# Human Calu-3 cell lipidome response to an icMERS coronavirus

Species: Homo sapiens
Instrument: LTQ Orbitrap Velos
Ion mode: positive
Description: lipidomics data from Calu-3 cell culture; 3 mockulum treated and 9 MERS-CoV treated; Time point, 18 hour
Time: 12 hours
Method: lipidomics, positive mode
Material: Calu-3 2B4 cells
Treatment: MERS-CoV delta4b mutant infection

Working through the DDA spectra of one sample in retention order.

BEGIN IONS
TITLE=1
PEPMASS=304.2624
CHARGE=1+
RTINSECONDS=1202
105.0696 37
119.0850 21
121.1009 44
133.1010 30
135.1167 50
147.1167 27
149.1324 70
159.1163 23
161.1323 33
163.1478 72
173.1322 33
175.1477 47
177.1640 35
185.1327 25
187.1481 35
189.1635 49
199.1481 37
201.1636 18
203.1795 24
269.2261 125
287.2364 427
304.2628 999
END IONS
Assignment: Composition C20H34NO+; not identified further. (p = 1.00).
Peaks: 105.0696 C8H9+; 119.0850 C9H11+; 121.1009 C9H13+; 133.1010 C10H13+; 135.1167 C10H15+; 147.1167 C11H15+; 149.1324 C11H17+; 159.1163 C12H15+; 161.1323 C12H17+; 163.1478 C12H19+; 173.1322 C13H17+; 175.1477 C13H19+; 177.1640 C13H21+; 187.1481 C14H19+; 189.1635 C14H21+; 201.1636 C15H21+; 203.1795 C15H23+; 269.2261 C20H29+ (H2O + NH3 lost); 287.2364 C20H31O+ (NH3 lost); 304.2628 C20H34NO+ (precursor)

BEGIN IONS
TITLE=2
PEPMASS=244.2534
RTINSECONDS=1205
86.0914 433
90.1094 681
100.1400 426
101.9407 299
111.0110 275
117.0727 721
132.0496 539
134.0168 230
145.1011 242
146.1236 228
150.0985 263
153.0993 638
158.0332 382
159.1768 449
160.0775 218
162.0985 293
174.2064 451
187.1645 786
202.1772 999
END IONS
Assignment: Unknown.

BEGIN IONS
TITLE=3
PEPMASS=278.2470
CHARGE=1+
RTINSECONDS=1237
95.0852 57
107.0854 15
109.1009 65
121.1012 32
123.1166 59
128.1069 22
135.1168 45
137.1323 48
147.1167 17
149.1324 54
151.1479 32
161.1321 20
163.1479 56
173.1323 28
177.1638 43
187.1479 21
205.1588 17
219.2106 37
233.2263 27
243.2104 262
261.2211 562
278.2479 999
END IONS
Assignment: Composition C18H32NO+; not identified further. (p = 0.98).
Peaks: 95.0852 C7H11+; 109.1009 C8H13+; 121.1012 C9H13+; 123.1166 C9H15+; 135.1168 C10H15+; 137.1323 C10H17+; 149.1324 C11H17+; 151.1479 C11H19+; 163.1479 C12H19+; 177.1638 C13H21+; 219.2106 C16H27+ (C2H5NO lost); 233.2263 C17H29+ (CH3NO lost); 243.2104 C18H27+ (H2O + NH3 lost); 261.2211 C18H29O+ (NH3 lost); 278.2479 C18H32NO+ (precursor)

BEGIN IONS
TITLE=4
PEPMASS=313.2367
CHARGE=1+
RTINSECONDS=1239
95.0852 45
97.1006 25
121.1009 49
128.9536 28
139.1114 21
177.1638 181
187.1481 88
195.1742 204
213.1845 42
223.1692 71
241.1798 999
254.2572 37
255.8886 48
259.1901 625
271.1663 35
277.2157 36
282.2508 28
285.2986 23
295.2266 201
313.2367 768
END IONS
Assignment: Tentative composition C18H33O4+. (p = 0.67).
Chance of each structure for C18H32O4 [M+H]+: 1,6-dioxacycloicosane-7,20-dione, O=C1CCCCCCCCCCCCC(=O)OCCCCO1: 0.38; none of these: 0.62
Peaks: 95.0852 C7H11+; 121.1009 C9H13+; 177.1638 C13H21+; 195.1742 C13H23O+; 213.1845 C13H25O2+; 223.1692 C14H23O2+ (C4H10O2 lost); 241.1798 C14H25O3+ (C4H8O lost); 259.1901 C14H27O4+ (C4H6 lost); 295.2266 C18H31O3+ (H2O lost); 313.2367 C18H33O4+ (precursor)

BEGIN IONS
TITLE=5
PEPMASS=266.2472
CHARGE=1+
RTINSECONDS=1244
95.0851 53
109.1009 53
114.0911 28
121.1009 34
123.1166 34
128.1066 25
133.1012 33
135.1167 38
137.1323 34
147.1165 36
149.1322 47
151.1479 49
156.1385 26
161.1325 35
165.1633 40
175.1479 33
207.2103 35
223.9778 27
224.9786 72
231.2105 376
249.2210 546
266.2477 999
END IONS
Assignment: Composition C17H32NO+; not identified further. (p = 0.96).
Peaks: 95.0851 C7H11+; 109.1009 C8H13+; 114.0911 C6H12NO+; 121.1009 C9H13+; 123.1166 C9H15+; 128.1066 C7H14NO+; 133.1012 C10H13+; 135.1167 C10H15+; 137.1323 C10H17+; 149.1322 C11H17+; 151.1479 C11H19+; 156.1385 C9H18NO+; 165.1633 C12H21+; 207.2103 C15H27+ (C2H5NO lost); 231.2105 C17H27+ (H2O + NH3 lost); 249.2210 C17H29O+ (NH3 lost); 266.2477 C17H32NO+ (precursor)

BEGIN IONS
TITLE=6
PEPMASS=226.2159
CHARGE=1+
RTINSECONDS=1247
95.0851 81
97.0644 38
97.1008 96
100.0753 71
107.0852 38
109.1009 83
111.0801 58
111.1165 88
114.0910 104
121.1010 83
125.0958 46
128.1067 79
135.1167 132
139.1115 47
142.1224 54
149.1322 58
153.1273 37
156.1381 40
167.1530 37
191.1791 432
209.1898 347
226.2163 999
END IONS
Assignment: Composition C14H28NO+; not identified further. (p = 0.92).
Peaks: 95.0851 C7H11+; 97.0644 C6H9O+; 97.1008 C7H13+; 100.0753 C5H10NO+; 107.0852 C8H11+; 109.1009 C8H13+; 111.0801 C7H11O+; 111.1165 C8H15+; 114.0910 C6H12NO+; 121.1010 C9H13+; 125.0958 C8H13O+; 128.1067 C7H14NO+ (C7H14 lost); 139.1115 C9H15O+ (C5H13N lost); 142.1224 C8H16NO+ (C6H12 lost); 149.1322 C11H17+ (C3H11NO lost); 153.1273 C10H17O+ (C4H11N lost); 156.1381 C9H18NO+ (C5H10 lost); 191.1791 C14H23+ (H2O + NH3 lost); 209.1898 C14H25O+ (NH3 lost); 226.2163 C14H28NO+ (precursor)

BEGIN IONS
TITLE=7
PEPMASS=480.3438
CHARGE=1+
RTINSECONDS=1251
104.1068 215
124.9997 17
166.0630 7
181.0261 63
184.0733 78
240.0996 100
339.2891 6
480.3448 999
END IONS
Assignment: Composition C24H51NO6P+; not identified further. (p = 1.00).
Peaks: 104.1068 C5H14NO+; 124.9997 C2H6O4P+; 181.0261 C5H10O5P+; 184.0733 C5H15NO4P+; 240.0996 C8H19NO5P+; 480.3448 C24H51NO6P+ (precursor)

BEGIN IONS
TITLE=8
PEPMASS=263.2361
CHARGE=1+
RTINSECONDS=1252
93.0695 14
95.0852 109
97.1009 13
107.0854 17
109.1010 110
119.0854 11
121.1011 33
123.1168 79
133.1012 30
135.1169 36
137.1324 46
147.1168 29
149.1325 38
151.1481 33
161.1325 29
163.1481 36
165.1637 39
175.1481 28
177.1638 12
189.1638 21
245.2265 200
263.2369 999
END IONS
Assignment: Composition C18H31O+; not identified further. Likely class: Fatty Acyls. (p = 1.00).
Peaks: 93.0695 C7H9+; 95.0852 C7H11+; 97.1009 C7H13+; 107.0854 C8H11+; 109.1010 C8H13+; 119.0854 C9H11+; 121.1011 C9H13+; 123.1168 C9H15+; 133.1012 C10H13+; 135.1169 C10H15+; 137.1324 C10H17+; 147.1168 C11H15+; 149.1325 C11H17+; 151.1481 C11H19+; 161.1325 C12H17+; 163.1481 C12H19+; 165.1637 C12H21+ (C6H10O lost); 175.1481 C13H19+ (C5H12O lost); 177.1638 C13H21+ (C5H10O lost); 189.1638 C14H21+ (C4H10O lost); 245.2265 C18H29+ (H2O lost); 263.2369 C18H31O+ (precursor)
